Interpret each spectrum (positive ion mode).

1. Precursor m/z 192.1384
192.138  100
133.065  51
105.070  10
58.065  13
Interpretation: Ion formula C12H18NO+; adduct and structure open. Elutes at 181 s.
Peak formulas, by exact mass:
- m/z 58.065 C3H8N+
- m/z 105.070 C8H9+
- m/z 133.065 C9H9O+
- m/z 192.138 C12H18NO+ (precursor)
Structure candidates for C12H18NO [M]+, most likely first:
- (4-acetylphenyl)methyl-trimethylazanium, CC(=O)c1ccc(C[N+](C)(C)C)cc1 (0.30)
- not listed (0.70)

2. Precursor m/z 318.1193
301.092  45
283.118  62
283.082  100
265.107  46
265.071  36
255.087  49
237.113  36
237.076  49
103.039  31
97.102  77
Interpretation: C13H20NO8+; most likely C13H16O8 as [M+NH4]+. No structure assigned. Elutes at 184 s.
Peak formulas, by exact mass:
- m/z 97.102 C7H13+
- m/z 103.039 C4H7O3+
- m/z 237.076 C12H13O5+
- m/z 255.087 C12H15O6+
- m/z 265.071 C13H13O6+
- m/z 283.082 C13H15O7+
- m/z 301.092 C13H17O8+

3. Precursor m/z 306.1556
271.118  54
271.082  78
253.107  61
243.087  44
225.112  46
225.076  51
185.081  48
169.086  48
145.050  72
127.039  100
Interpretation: C13H24NO7+; most likely C13H20O7 as [M+NH4]+. No structure assigned. Elutes at 185 s.
Peak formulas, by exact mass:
- m/z 127.039 C6H7O3+
- m/z 145.050 C6H9O4+
- m/z 169.086 C9H13O3+
- m/z 185.081 C9H13O4+
- m/z 225.076 C11H13O5+
- m/z 225.112 C12H17O4+
- m/z 243.087 C11H15O6+
- m/z 253.107 C13H17O5+
- m/z 271.118 C13H19O6+

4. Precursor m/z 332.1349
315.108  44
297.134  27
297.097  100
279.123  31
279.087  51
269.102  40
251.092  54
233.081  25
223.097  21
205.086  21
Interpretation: Ion formula C14H22NO8+; adduct and structure open. Elutes at 183 s.
Peak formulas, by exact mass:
- m/z 205.086 C12H13O3+
- m/z 223.097 C12H15O4+
- m/z 233.081 C13H13O4+
- m/z 251.092 C13H15O5+
- m/z 269.102 C13H17O6+
- m/z 279.087 C14H15O6+
- m/z 297.097 C14H17O7+
- m/z 315.108 C14H19O8+

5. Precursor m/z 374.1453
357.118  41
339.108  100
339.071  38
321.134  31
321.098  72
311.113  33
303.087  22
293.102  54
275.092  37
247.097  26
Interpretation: C16H24NO9+; most likely C16H20O9 as [M+NH4]+. No structure assigned. Elutes at 182 s.
Peak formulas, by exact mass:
- m/z 247.097 C14H15O4+
- m/z 275.092 C15H15O5+
- m/z 293.102 C15H17O6+
- m/z 303.087 C16H15O6+
- m/z 311.113 C15H19O7+
- m/z 321.098 C16H17O7+
- m/z 339.108 C16H19O8+
- m/z 357.118 C16H21O9+

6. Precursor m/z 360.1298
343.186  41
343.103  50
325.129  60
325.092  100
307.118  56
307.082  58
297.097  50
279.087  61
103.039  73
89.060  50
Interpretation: C15H22NO9+; most likely C15H18O9 as [M+NH4]+. No structure assigned. Elutes at 186 s.
Peak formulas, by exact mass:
- m/z 89.060 C4H9O2+
- m/z 103.039 C4H7O3+
- m/z 279.087 C14H15O6+
- m/z 297.097 C14H17O7+
- m/z 307.082 C15H15O7+
- m/z 325.092 C15H17O8+
- m/z 343.103 C15H19O9+

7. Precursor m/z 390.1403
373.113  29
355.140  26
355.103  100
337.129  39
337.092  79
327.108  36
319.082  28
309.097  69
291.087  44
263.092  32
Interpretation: C16H24NO10+; most likely C16H20O10 as [M+NH4]+. No structure assigned. Elutes at 184 s.
Peak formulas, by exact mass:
- m/z 263.092 C14H15O5+
- m/z 291.087 C15H15O6+
- m/z 309.097 C15H17O7+
- m/z 319.082 C16H15O7+
- m/z 327.108 C15H19O8+
- m/z 337.092 C16H17O8+
- m/z 355.103 C16H19O9+
- m/z 373.113 C16H21O10+

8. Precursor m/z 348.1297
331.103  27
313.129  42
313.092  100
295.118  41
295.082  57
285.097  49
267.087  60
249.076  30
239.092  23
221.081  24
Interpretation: C14H22NO9+; most likely C14H18O9 as [M+NH4]+. No structure assigned. Elutes at 184 s.
Peak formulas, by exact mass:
- m/z 221.081 C12H13O4+
- m/z 239.092 C12H15O5+
- m/z 249.076 C13H13O5+
- m/z 267.087 C13H15O6+
- m/z 285.097 C13H17O7+
- m/z 295.082 C14H15O7+
- m/z 313.092 C14H17O8+
- m/z 331.103 C14H19O9+

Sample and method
Source given for the study: Cyanobacteria
Mass spectrometer: Q Exactive
Preparation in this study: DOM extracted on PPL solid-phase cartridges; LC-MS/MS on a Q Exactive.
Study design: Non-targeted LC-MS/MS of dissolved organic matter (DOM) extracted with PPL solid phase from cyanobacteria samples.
Extract: PPL solid phase extraction
Material: dissolved organic matter PPL extract
Data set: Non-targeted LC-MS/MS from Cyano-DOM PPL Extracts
